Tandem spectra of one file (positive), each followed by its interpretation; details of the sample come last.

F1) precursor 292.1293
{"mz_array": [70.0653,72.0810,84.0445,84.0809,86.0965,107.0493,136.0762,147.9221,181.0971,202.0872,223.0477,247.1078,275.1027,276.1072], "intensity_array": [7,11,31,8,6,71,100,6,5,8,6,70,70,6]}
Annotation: Ion formula C14H18N3O4+; adduct and structure open. Class: Carboxylic acids and derivatives. Estimated probability 1.00. RT 1.1 min.
Annotated peaks: 70.0653 = C4H8N+; 72.0810 = C4H10N+; 84.0445 = C4H6NO+; 84.0809 = C5H10N+; 86.0965 = C5H12N+; 107.0493 = C7H7O+ (C7H11N3O3 lost); 136.0762 = C8H10NO+ (C6H8N2O3 lost); 181.0971 = C9H13N2O2+ (C5H5NO2 lost); 202.0872 = C12H12NO2+ (C2H6N2O2 lost); 247.1078 = C13H15N2O3+ (CH3NO lost); 275.1027 = C14H15N2O4+ (NH3 lost)

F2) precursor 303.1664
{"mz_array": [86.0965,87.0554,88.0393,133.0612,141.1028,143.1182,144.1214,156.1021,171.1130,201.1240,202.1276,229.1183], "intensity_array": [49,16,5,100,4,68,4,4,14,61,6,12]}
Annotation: Likely formula C12H22N4O5 ([M+H]+, ion C12H23N4O5+). Class: Polypeptides. Estimated probability 0.97. RT 0.8 min.
Annotated peaks: 86.0965 = C5H12N+; 87.0554 = C3H7N2O+; 88.0393 = C3H6NO2+; 133.0612 = C4H9N2O3+ (C8H14N2O2 lost); 141.1028 = C7H13N2O+ (C5H10N2O4 lost); 143.1182 = C7H15N2O+ (C5H8N2O4 lost); 156.1021 = C8H14NO2+ (C4H9N3O3 lost); 171.1130 = C8H15N2O2+ (C4H8N2O3 lost); 201.1240 = C9H17N2O3+ (C3H6N2O2 lost); 229.1183 = C10H17N2O4+ (C2H6N2O lost)

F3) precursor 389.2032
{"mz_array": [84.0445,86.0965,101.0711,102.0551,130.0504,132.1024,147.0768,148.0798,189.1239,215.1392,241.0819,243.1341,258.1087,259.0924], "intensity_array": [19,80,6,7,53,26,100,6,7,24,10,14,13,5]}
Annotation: Likely formula C16H28N4O7 ([M+H]+, ion C16H29N4O7+). Estimated probability 0.99. RT 0.8 min.
Annotated peaks: 84.0445 = C4H6NO+; 86.0965 = C5H12N+; 101.0711 = C4H9N2O+; 102.0551 = C4H8NO2+; 130.0504 = C5H8NO3+; 132.1024 = C6H14NO2+; 147.0768 = C5H11N2O3+; 189.1239 = C8H17N2O3+; 215.1392 = C10H19N2O3+ (C6H10N2O4 lost); 241.0819 = C10H13N2O5+ (C6H16N2O2 lost); 243.1341 = C11H19N2O4+ (C5H10N2O3 lost); 258.1087 = C10H16N3O5+ (C6H13NO2 lost); 259.0924 = C10H15N2O6+ (C6H14N2O lost)
Chance of each structure for C16H28N4O7 [M+H]+: Leu-Glu-Gln, CC(C)CC(N)C(=O)NC(CCC(=O)O)C(=O)NC(CCC(N)=O)C(=O)O (9%); Ile-Glu-Gln, CCC(C)C(N)C(=O)NC(CCC(=O)O)C(=O)NC(CCC(N)=O)C(=O)O (6%); other (85%)

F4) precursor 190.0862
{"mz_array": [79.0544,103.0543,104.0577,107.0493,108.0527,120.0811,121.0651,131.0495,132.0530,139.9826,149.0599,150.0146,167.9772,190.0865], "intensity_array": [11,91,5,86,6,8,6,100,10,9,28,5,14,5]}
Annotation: Ion formula C11H12NO2+; adduct and structure open. Estimated probability 1.00. RT 1.1 min.
Annotated peaks: 79.0544 = C6H7+ (C5H5NO2 lost); 103.0543 = C8H7+ (C3H5NO2 lost); 107.0493 = C7H7O+ (C4H5NO lost); 120.0811 = C8H10N+ (C3H2O2 lost); 121.0651 = C8H9O+ (C3H3NO lost); 131.0495 = C9H7O+ (C2H5NO lost); 149.0599 = C9H9O2+ (C2H3N lost); 190.0865 = C11H12NO2+ precursor

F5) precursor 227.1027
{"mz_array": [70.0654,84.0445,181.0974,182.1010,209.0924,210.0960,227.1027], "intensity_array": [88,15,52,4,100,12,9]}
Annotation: Ion formula C10H15N2O4+; adduct and structure open. Class: Carboxylic acids and derivatives. Possibly formed in the source. Estimated probability 1.00. RT 1.4 min.
Annotated peaks: 70.0654 = C4H8N+ (C6H7NO4 lost); 84.0445 = C4H6NO+ (C6H9NO3 lost); 181.0974 = C9H13N2O2+ (CH2O2 lost); 209.0924 = C10H13N2O3+ (H2O lost); 227.1027 = C10H15N2O4+ precursor

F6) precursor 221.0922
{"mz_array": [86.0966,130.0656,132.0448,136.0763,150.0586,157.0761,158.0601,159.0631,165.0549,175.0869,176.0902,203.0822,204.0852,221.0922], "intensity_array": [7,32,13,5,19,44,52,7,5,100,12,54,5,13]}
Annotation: Likely formula C11H12N2O3 ([M+H]+, ion C11H13N2O3+). Estimated probability 0.95. RT 0.8 min.
Annotated peaks: 130.0656 = C9H8N+ (C2H5NO3 lost); 132.0448 = C8H6NO+ (C3H7NO2 lost); 136.0763 = C8H10NO+ (C3H3NO2 lost); 157.0761 = C10H9N2+ (CH2O2 + H2O lost); 158.0601 = C10H8NO+ (CH5NO2 lost); 165.0549 = C9H9O3+ (C2H4N2 lost); 175.0869 = C10H11N2O+ (CH2O2 lost); 203.0822 = C11H11N2O2+ (H2O lost); 221.0922 = C11H13N2O3+ precursor
Chance of each structure for C11H12N2O3 [M+H]+: Oxindolylalanine, NC(CC1C(=O)Nc2ccccc21)C(=O)O (38%); 2-amino-3-(3-hydroxyindol-3-yl)propanoic acid, NC(CC1(O)C=Nc2ccccc21)C(=O)O (6%); O=CC1CC2(O)c3ccccc3NC2(O)N1 (4%); other (52%)

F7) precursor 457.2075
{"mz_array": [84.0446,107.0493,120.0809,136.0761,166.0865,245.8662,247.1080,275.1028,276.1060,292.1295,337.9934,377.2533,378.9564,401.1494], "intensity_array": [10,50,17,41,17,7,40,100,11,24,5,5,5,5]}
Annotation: Likely formula C23H28N4O6 ([M+H]+, ion C23H29N4O6+). Estimated probability 0.91. RT 1.1 min.
Annotated peaks: 84.0446 = C4H6NO+; 107.0493 = C7H7O+; 120.0809 = C8H10N+; 136.0761 = C8H10NO+; 166.0865 = C9H12NO2+; 247.1080 = C13H15N2O3+; 275.1028 = C14H15N2O4+ (C9H14N2O2 lost); 292.1295 = C14H18N3O4+ (C9H11NO2 lost)
Chance of each structure for C23H28N4O6 [M+H]+: Gln-Tyr-Phe, NC(=O)CCC(N)C(=O)NC(Cc1ccc(O)cc1)C(=O)NC(Cc1ccccc1)C(=O)O (50%); Tyr-Gln-Phe, NC(=O)CCC(NC(=O)C(N)Cc1ccc(O)cc1)C(=O)NC(Cc1ccccc1)C(=O)O (4%); other (46%)

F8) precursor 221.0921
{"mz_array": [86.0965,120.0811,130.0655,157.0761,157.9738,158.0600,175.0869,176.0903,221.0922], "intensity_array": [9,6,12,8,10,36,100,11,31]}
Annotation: Likely formula C11H12N2O3 ([M+H]+, ion C11H13N2O3+). Estimated probability 0.94. RT 1.4 min.
Annotated peaks: 120.0811 = C8H10N+ (C3H3NO3 lost); 130.0655 = C9H8N+ (C2H5NO3 lost); 157.0761 = C10H9N2+ (CH2O2 + H2O lost); 158.0600 = C10H8NO+ (CH5NO2 lost); 175.0869 = C10H11N2O+ (CH2O2 lost); 221.0922 = C11H13N2O3+ precursor
Chance of each structure for C11H12N2O3 [M+H]+: Oxindolylalanine, NC(CC1C(=O)Nc2ccccc21)C(=O)O (47%); other (53%)

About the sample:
Species: Staphylococcus aureus
MS platform: Q Exactive
Preparation in this study: Culture supernatant sampled every 30 min; reverse-phase C18 LC-MS/MS on a Q Exactive, electrospray positive mode.
Material: culture supernatant
Method: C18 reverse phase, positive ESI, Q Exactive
Strain: USA300
Medium: cation-adjusted Mueller-Hinton broth
Time: 120 min
Project: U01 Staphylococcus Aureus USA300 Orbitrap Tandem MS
